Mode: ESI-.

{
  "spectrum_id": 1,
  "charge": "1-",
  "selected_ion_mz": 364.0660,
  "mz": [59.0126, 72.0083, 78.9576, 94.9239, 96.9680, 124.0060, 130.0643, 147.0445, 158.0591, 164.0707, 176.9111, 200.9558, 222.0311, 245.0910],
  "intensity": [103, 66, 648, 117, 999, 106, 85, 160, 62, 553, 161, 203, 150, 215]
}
The ion is C10H15N5O8P-. This ion alone may not settle the call. (p = 0.97).
Annotated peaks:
59.0126 C2H3O2-
72.0083 C2H2NO2-
78.9576 O3P-
96.9680 H2O4P-
200.9558 C4N3O5P-•

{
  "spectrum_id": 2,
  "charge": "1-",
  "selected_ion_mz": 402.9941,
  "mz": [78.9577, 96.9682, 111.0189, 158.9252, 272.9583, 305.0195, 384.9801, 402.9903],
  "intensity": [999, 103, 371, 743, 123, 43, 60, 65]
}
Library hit: Uridine 5'-diphosphate; C9H14N2O12P2; [M-H]-; O=P(O)(OCC1OC(n2ccc(=O)[nH]c2=O)C(O)C1O)OP(=O)(O)O.
Annotated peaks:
78.9577 O3P- metaphosphate
96.9682 H2O4P- dihydrogen phosphate
111.0189 C4H3N2O2- (piece *n1ccc(=O)[nH]c1=O)
272.9583 C8H5NO6P2-•
384.9801 C9H11N2O11P2- (H2O lost)
402.9903 C9H13N2O12P2- (precursor)

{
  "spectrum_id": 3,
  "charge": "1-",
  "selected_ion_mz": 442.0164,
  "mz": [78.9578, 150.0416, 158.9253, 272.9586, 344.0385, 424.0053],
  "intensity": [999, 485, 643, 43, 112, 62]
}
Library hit: Guanosine diphosphate; C10H15N5O11P2; [M-H]-; OP(=O)(OCC1OC(n2cnc3c(=O)[nH]c(N)nc32)C(O)C1O)OP(=O)(O)O.
Annotated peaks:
78.9578 O3P- metaphosphate
150.0416 C5H4N5O- (piece *n1cnc2c(=O)[nH]c(N)nc21)
344.0385 C10H11N5O7P- (piece *P(=O)(O)OCC1OC(n2cnc3c(=O)[nH]c(N)nc32)C(O)C1O)

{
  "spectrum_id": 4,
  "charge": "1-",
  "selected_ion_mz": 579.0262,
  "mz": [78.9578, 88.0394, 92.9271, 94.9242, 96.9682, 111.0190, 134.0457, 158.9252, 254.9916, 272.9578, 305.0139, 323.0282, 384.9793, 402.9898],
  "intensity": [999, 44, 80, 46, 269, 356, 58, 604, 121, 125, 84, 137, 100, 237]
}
Putatively Uridine 5'-diphosphoglucuronic acid (C15H22N2O18P2, [M-H]-): O=C(O)C1OC(OP(=O)(O)OP(=O)(O)OCC2OC(n3ccc(=O)[nH]c3=O)C(O)C2O)C(O)C(O)C1O A positional isomer or stereoisomer could give the same spectrum.
Annotated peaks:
78.9578 O3P-
96.9682 H2O4P-
111.0190 C4H3N2O2-
323.0282 C7H17O10P2-
384.9793 C10H10O14P-

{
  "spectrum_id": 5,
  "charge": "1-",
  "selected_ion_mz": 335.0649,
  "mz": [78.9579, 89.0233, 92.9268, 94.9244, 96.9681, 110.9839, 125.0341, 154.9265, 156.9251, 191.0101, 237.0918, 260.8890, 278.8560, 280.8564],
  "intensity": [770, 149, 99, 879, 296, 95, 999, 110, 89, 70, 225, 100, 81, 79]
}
The ion is C11H16N2O8P-. (p = 1.00).
Annotated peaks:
78.9579 O3P-
89.0233 C3H5O3-
96.9681 H2O4P-
110.9839 CH4O4P-
125.0341 C5H5N2O2-
191.0101 C6H8O5P-

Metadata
Species named by the depositors: Rattus norvegicus
MS platform: Thermo Q Exactive HF-X Orbitrap
Preparation in this study: Cells washed with PBS, quenched in methanol, extracted with methanol:water 4:1 by freeze-thaw, reconstituted in methanol:water 7:3. HSS T3 reversed-phase UPLC, Q Exactive HF-X, positive and negative ESI, full scan m/z 75-1000 with data-dependent MS2.
Method: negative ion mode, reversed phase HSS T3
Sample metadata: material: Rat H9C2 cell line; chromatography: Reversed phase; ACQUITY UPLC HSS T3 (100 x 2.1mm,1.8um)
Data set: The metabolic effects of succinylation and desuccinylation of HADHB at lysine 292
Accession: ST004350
